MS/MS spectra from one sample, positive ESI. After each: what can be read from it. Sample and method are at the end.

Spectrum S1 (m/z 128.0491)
74.0149 9
75.0229 28
77.0384 14
101.0380 13 C8H5+
128.0492 100 C9H6N+ precursor
-> Composition C9H6N+; not identified further. Estimated probability 1.00. Elutes at 7.5 min.

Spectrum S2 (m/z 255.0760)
144.0438 4
154.0654 10 C11H8N+
181.0754 100 C12H9N2+
182.0591 8 C12H8NO+
182.0776 14
209.0711 65 C13H9N2O+
210.0742 14
227.0812 46 C13H11N2O2+
228.0842 6
237.0649 75 C14H9N2O2+
238.0688 9
255.0768 53 C14H11N2O3+ precursor
-> Ion C14H11N2O3+, likely [M+H]+ of C14H10N2O3; structure open. Estimated probability 0.97. Elutes at 7.5 min.
Possible structures for C14H10N2O3 [M+H]+ (probability): 0.15 9H-Pyrido(3,4-b)indole-3-carboxylic acid, 1-acetyl-, CC(=O)c1nc(C(=O)O)cc2c1[nH]c1ccccc12; 0.10 O=C(O)c1cc2c([nH]c3ccccc32)c(C=CO)n1 (in silico); 0.75 something else

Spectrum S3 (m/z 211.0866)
70.0647 5
86.0965 6
98.0601 3
115.0542 5
138.1275 2
140.0489 2
142.0652 3
154.0714 3
166.0653 2 C12H8N+
167.0600 8 C11H7N2+
168.0666 4
169.0757 47 C11H9N2+
170.0790 5
183.1494 2
185.0712 2 C11H9N2O+
192.0683 2
193.0757 39 C13H9N2+
194.0798 8
211.0862 100 C13H11N2O+ precursor
-> C13H10N2O, [M+H]+: 1-acetyl beta carboline or an isomer (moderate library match). CC(=O)c1nccc2c1[nH]c1ccccc12. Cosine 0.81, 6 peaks. Elutes at 7.5 min.

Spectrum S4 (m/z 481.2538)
70.0648 6 C4H8N+
84.0811 88 C5H10N+
107.0487 10 C7H7O+
110.0704 5
116.0700 7 C5H10NO2+
124.0394 8 C6H6NO2+
130.0862 21 C6H12NO2+
152.0697 6 C8H10NO2+
162.0928 5
262.1790 5 C16H24NO2+
334.1640 7 C18H24NO5+
335.1690 5 C15H27O8+
389.2440 7 C22H33N2O4+
435.2485 12 C23H35N2O6+
481.2538 100 C24H37N2O8+ precursor
-> Ion C24H37N2O8+; neutral C24H36N2O8, RDBE 8; structure open. Elutes at 7.6 min.

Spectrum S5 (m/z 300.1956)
144.0810 4 C10H10N+
172.0752 3
173.0833 31 C11H11NO+•
174.0886 6
184.0755 11 C12H10NO+
185.0804 3
186.0912 4
196.0758 9
197.0834 31 C13H11NO+•
198.0903 21 C13H12NO+
199.0963 5
210.0908 18
211.0985 12 C14H13NO+•
212.1059 10 C14H14NO+
224.1071 14
225.1146 8
226.1224 3
238.1227 4 C16H16NO+
282.1850 100 C19H24NO+
283.1883 19
298.1816 3
300.1955 65 C19H26NO2+ precursor
-> Ion C19H26NO2+, likely [M+H]+ of C19H25NO2; structure open. Estimated probability 0.95. Elutes at 7.8 min.
Possible structures for C19H25NO2 [M+H]+ (probability): 0.30 1-hydroxy-3-methyl-2-[(E)-non-2-enyl]quinolin-4-one, CCCCCCC=CCc1c(C)c(=O)c2ccccc2n1O; 0.12 2-[(E)-1-hydroxynon-2-enyl]-3-methyl-1H-quinolin-4-one, CCCCCCC=CC(O)c1[nH]c2ccccc2c(=O)c1C; 0.58 something else

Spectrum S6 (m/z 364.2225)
83.0603 3
93.0446 5 C5H5N2+
95.0605 4
110.0713 100 C5H8N3+
111.0753 5
125.0593 2
156.0767 82 C6H10N3O2+
157.0794 6
167.1426 2
209.1538 2
364.2230 59 C19H30N3O4+ precursor
-> Ion C19H30N3O4+; neutral C19H29N3O4, RDBE 7; structure open. Elutes at 7.8 min.

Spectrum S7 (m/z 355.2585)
68.9973 3
83.0859 2 C6H11+
84.0809 64 C5H10N+
85.0842 4
97.0651 2 C6H9O+
97.1015 4 C7H13+
107.0854 2 C8H11+
109.0648 2 C7H9O+
111.0441 5 C6H7O2+
125.0597 8 C7H9O2+
129.1021 18 C6H13N2O+
130.0864 47 C6H12NO2+
131.0896 3
137.0967 4
139.0759 3
147.1128 48 C6H15N2O2+
148.1159 4
153.0912 4
167.1432 4
191.1435 3 C13H19O+
209.1537 12 C13H21O2+
355.2588 100 C19H35N2O4+ precursor
-> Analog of FA 13:1 amide of lysine; mass difference +13.9793, +O -H2. Formula C19H34N2O4, [M+H]+. Probably CH2 oxidized to a carbonyl; the site is not known. Treat the relationship as a lead only. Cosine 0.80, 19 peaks. Elutes at 7.9 min.

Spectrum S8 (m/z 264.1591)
99.0810 4 C6H11O+ from *C(=O)CCCCC
103.0537 5 C8H7+
120.0805 100 C8H10N+ phenylalanine immonium
121.0838 9
147.0927 7
166.0860 78 C9H12NO2+ from *NC(Cc1ccccc1)C(=O)O
167.0896 6
-> [M+H]+ of Phe-C6:0 (C15H21NO3); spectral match. CCCCCC(=O)NC(Cc1ccccc1)C(=O)O. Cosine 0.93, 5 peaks. Elutes at 7.9 min.

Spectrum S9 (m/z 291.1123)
144.0443 4 C9H6NO+
191.0855 14 C15H11+
217.0892 17 C16H11N+•
218.0962 36 C16H12N+
219.0788 4
219.1012 9
220.1114 6 C16H14N+
230.1539 5
235.1219 5 C16H15N2+
245.0815 4
246.0917 59 C17H12NO+
247.0947 14
263.1181 77 C17H15N2O+
264.1212 14
274.0862 34 C18H12NO2+
275.0887 6
291.1131 100 C18H15N2O2+ precursor
-> Ion C18H15N2O2+, likely [M+H]+ of C18H14N2O2; structure open. Estimated probability 0.92. Elutes at 8.0 min.

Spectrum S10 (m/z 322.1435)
107.0489 6 C7H7O+
107.0858 5 C8H11+
246.0925 18
264.1010 20 C17H14NO2+
274.0863 51 C18H12NO2+
275.0716 15
292.0968 65 C18H14NO3+
293.0994 12
307.1203 35 C19H17NO3+•
308.1235 8
322.1434 100 C20H20NO3+ precursor
-> Composition C20H20NO3+; not identified further. Estimated probability 0.94. Elutes at 8.0 min.

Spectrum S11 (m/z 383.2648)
70.0653 20 C4H8N+
72.0810 3
83.0856 2
84.0809 3
95.0601 2
97.1006 2
112.0873 7 C5H10N3+
114.0557 2
114.1022 3
115.0868 3
116.0706 32 C5H10NO2+
117.0744 2
125.0604 2
130.0971 15 C5H12N3O+
157.1080 2
158.0927 17 C6H12N3O2+
167.1434 10 C11H19O+
175.1192 85 C6H15N4O2+
176.1211 7
201.0982 12 C7H13N4O3+
209.1543 3
383.2657 100 C19H35N4O4+ precursor
-> Ion C19H35N4O4+, likely [M+H]+ of C19H34N4O4; structure open. Estimated probability 0.98. Elutes at 8.1 min.

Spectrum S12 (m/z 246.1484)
107.0504 3
120.0803 3 C8H10N+
130.0653 9 C9H8N+
144.0806 9 C10H10N+
145.0855 3
154.0732 2
158.0611 4
172.0754 8 C11H10NO+
173.0840 42 C11H11NO+•
174.0878 5
176.0704 6 C10H10NO2+
186.0915 9 C12H12NO+
187.0990 3
200.1073 19 C13H14NO+
201.1110 4
246.1489 100 C15H20NO2+ precursor
-> Ion C15H20NO2+, likely [M+H]+ of C15H19NO2; structure open. Estimated probability 0.97. Elutes at 8.1 min.

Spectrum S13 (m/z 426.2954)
79.0533 3
84.0809 24 C5H10N+
93.0705 4 C7H9+
97.0654 10 C6H9O+
107.0487 7 C7H7O+
107.0857 5 C8H11+
113.0600 11 C6H9O2+
116.0699 3
121.1004 4 C9H13+
125.0596 92 C7H9O2+
126.0630 7
129.1031 5 C6H13N2O+
130.0859 12 C6H12NO2+
145.1014 5 C11H13+
147.1132 13 C6H15N2O2+
163.1116 8 C11H15O+
206.1919 4
223.1688 14 C14H23O2+
234.1856 13 C15H24NO+
246.1500 5
408.2845 14 C22H38N3O4+
426.2964 100 C22H40N3O5+ precursor
-> Best ion formula, uncertain: C22H40N3O5+. Estimated probability 0.53. Elutes at 8.1 min.

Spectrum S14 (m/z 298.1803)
173.0831 11 C11H11NO+•
174.0902 5 C11H12NO+
183.0680 7 C12H9NO+•
184.0758 10 C12H10NO+
198.0916 10 C13H12NO+
202.0852 7 C12H12NO2+
210.0910 24 C14H12NO+
212.1082 6
224.1077 10 C15H14NO+
238.1228 6 C16H16NO+
298.1799 100 C19H24NO2+ precursor
-> Formula only (level 4): ion C19H24NO2+; adduct uncertain. Elutes at 8.1 min.

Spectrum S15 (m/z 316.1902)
130.0650 3
144.0812 2
172.0757 3
173.0833 11 C11H11NO+•
174.0903 4
183.0682 6
184.0755 16 C12H10NO+
186.0904 6 C12H12NO+
197.0833 2
198.0913 16 C13H12NO+
199.0968 3
202.0858 10 C12H12NO2+
210.0913 25
211.0945 5
212.1062 7 C14H14NO+
224.1062 10
238.1226 5 C16H16NO+
280.1692 5 C19H22NO+
298.1797 100 C19H24NO2+
299.1838 19
300.1859 3
316.1890 7 C19H26NO3+ precursor
-> Ion C19H26NO3+, likely [M+H]+ of C19H25NO3; structure open. Estimated probability 0.92. Elutes at 8.2 min.

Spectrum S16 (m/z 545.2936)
70.0647 11 C4H8N+
107.0488 8 C7H7O+
116.0693 4
138.0525 4 C5H9NNaO2+
235.1188 7 C11H15N4O2+
237.1198 13
334.1738 10 C15H25N3NaO4+
349.1743 19 C18H25N2O5+
350.1792 5
402.2356 13 C20H33N3NaO4+
448.2415 19 C21H35N3NaO6+
545.2925 100 C26H42N4NaO7+ precursor
-> Ion C26H42N4NaO7+, likely [M+Na]+ of C26H42N4O7; structure open. Estimated probability 0.94. Elutes at 8.2 min.

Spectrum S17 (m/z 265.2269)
84.0445 35 C4H6NO+
122.0594 5 C7H8NO+
136.0750 7 C8H10NO+
149.0830 45 C9H11NO+•
150.0908 49 C9H12NO+
182.1894 9 C12H24N+
192.1749 6 C13H22N+
220.1697 6 C14H22NO+
248.2007 100 C16H26NO+
249.2047 16
265.2284 60 C16H29N2O+ precursor
-> C16H29N2O+ fits the precursor and fragments; [M+H]+ of C16H28N2O. Structure not assigned. Elutes at 8.3 min.

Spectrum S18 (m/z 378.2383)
79.0540 3
81.0699 3
93.0703 4
95.0605 4 C5H7N2+
95.0857 2
97.0648 19 C6H9O+
99.0443 2
107.0855 4
110.0714 27 C5H8N3+
111.0737 2
113.0596 17 C6H9O2+
125.0597 100 C7H9O2+
126.0635 8
156.0766 28 C6H10N3O2+
163.1479 2
223.1689 18 C14H23O2+
224.1725 3
316.2389 13 C19H30N3O+
317.2435 2
360.2279 20 C20H30N3O3+
361.2311 4
378.2388 41 C20H32N3O4+ precursor
-> Ion C20H32N3O4+, likely [M+H]+ of C20H31N3O4; structure open. Estimated probability 0.71. Elutes at 8.3 min.

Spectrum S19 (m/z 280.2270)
120.0446 2
122.0603 1
135.0669 1
136.0754 1
137.0836 1
148.0757 18 C9H10NO+
149.0834 31 C9H11NO+•
150.0901 7
151.0979 2
162.0927 1
166.0867 4 C9H12NO2+
167.0937 7 C9H13NO2+•
262.2166 56 C17H28NO+
263.2198 10
280.2270 100 C17H30NO2+ precursor
-> Ion C17H30NO2+, likely [M+H]+ of C17H29NO2; structure open. Estimated probability 0.88. Elutes at 8.5 min.

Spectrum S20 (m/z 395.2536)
70.0656 8 C4H8N+
93.0693 4 C7H9+
95.0850 4 C7H11+
97.0650 8 C6H9O+
99.0445 4 C5H7O2+
107.0491 4 C7H7O+
107.0852 4 C8H11+
113.0597 12 C6H9O2+
116.0710 10 C5H10NO2+
125.0596 88 C7H9O2+
130.0980 5
158.0920 4
163.1476 5 C12H19+
175.1182 20
223.1689 8 C14H23O2+
305.2213 14 C18H29N2O2+
333.2166 7 C19H29N2O3+
333.2561 12
349.2499 9
351.2282 45 C19H31N2O4+
352.2312 9
395.2542 100 C21H35N2O5+ precursor
-> Formula only (level 4): C21H34N2O5, [M+H]+. Elutes at 8.5 min.

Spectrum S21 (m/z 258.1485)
116.0494 1 C8H6N+
130.0652 3 C9H8N+
132.0443 2 C8H6NO+
144.0446 4 C9H6NO+
146.0604 2 C9H8NO+
156.0798 1 C11H10N+
158.0600 13 C10H8NO+
159.0677 14 C10H9NO+•
160.0737 4
162.0553 4 C9H8NO2+
172.0760 4 C11H10NO+
174.0556 1 C10H8NO2+
175.0631 5 C10H9NO2+•
176.0692 2
183.0679 3 C12H9NO+•
184.0755 12 C12H10NO+
185.0805 2
186.0552 1 C11H8NO2+
198.0914 8 C13H12NO+
199.0960 2
212.1075 4 C14H14NO+
258.1492 100 C16H20NO2+ precursor
-> C16H20NO2+ fits the precursor and fragments; [M+H]+ of C16H19NO2. Structure not assigned. Elutes at 8.5 min.

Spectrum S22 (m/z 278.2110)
106.0653 2 C7H8N+
120.0445 3 C7H6NO+
134.0600 7 C8H8NO+
135.0673 5 C8H9NO+•
136.0753 2 C8H10NO+
148.0757 30 C9H10NO+
149.0824 10
150.0901 3
153.0786 2
160.0752 1
162.0911 7 C10H12NO+
163.0981 2
166.0864 6 C9H12NO2+
167.0937 8 C9H13NO2+•
174.0912 5
175.0982 4 C11H13NO+•
176.1073 3 C11H14NO+
192.1018 4 C11H14NO2+
193.1101 3
260.2013 10 C17H26NO+
261.2045 2
278.2116 100 C17H28NO2+ precursor
-> Composition C17H28NO2+; not identified further. Estimated probability 1.00. Elutes at 8.6 min.

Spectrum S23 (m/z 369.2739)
79.0547 2
81.0701 2
84.0809 11 C5H10N+
93.0701 3
97.0648 15 C6H9O+
99.0440 3
107.0855 3
113.0596 14 C6H9O2+
125.0595 100 C7H9O2+
126.0632 7
130.0865 3
147.1125 4
163.1479 3
223.1691 25 C14H23O2+
224.1723 3
351.2641 24 C20H35N2O3+
352.2684 5
369.2745 45 C20H37N2O4+ precursor
-> Composition C20H37N2O4+; not identified further. Estimated probability 0.93. Elutes at 8.6 min.

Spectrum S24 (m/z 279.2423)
121.0760 2 C7H9N2+
134.0598 2 C8H8NO+
134.0828 1
135.0665 1
135.0914 3 C8H11N2+
136.0991 4 C8H12N2+•
147.0917 10 C9H11N2+
148.0752 6 C9H10NO+
148.0993 22 C9H12N2+•
149.0835 3
149.1060 7
150.1126 1
162.0904 2
165.1017 5 C9H13N2O+
166.0850 1
166.1095 13 C9H14N2O+•
167.0940 2
233.2018 1
260.2017 2
261.2329 31 C17H29N2+
262.2354 5
279.2429 100 C17H31N2O+ precursor
-> Ion C17H31N2O+, likely [M+H]+ of C17H30N2O; structure open. Estimated probability 0.74. Elutes at 8.6 min.

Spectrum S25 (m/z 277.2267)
121.0761 4 C7H9N2+
133.0761 10 C8H9N2+
134.0832 4 C8H10N2+•
135.0912 3 C8H11N2+
147.0915 23 C9H11N2+
148.0984 9 C9H12N2+•
149.1058 2
151.0866 4 C8H11N2O+
152.0940 3 C8H12N2O+•
161.1072 7 C10H13N2+
162.1144 6 C10H14N2+•
165.1021 13 C9H13N2O+
166.1096 11 C9H14N2O+•
173.1075 4
174.1143 3 C11H14N2+•
175.1226 6 C11H15N2+
179.1179 3 C10H15N2O+
191.1180 5 C11H15N2O+
192.1252 4 C11H16N2O+•
259.2173 7 C17H27N2+
261.2326 2
277.2273 100 C17H29N2O+ precursor
-> Composition C17H29N2O+; not identified further. Estimated probability 0.92. Elutes at 8.7 min.

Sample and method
Source: Burkholderia
Instrument: impact
Preparation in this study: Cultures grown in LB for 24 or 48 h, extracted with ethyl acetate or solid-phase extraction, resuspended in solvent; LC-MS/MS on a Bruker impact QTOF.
Sample: medium: LB; strain: Burkholderia multivorans CF-1; extract: solid-phase extraction; time: 48 h
Data set: Burkholderia trimethoprim LB
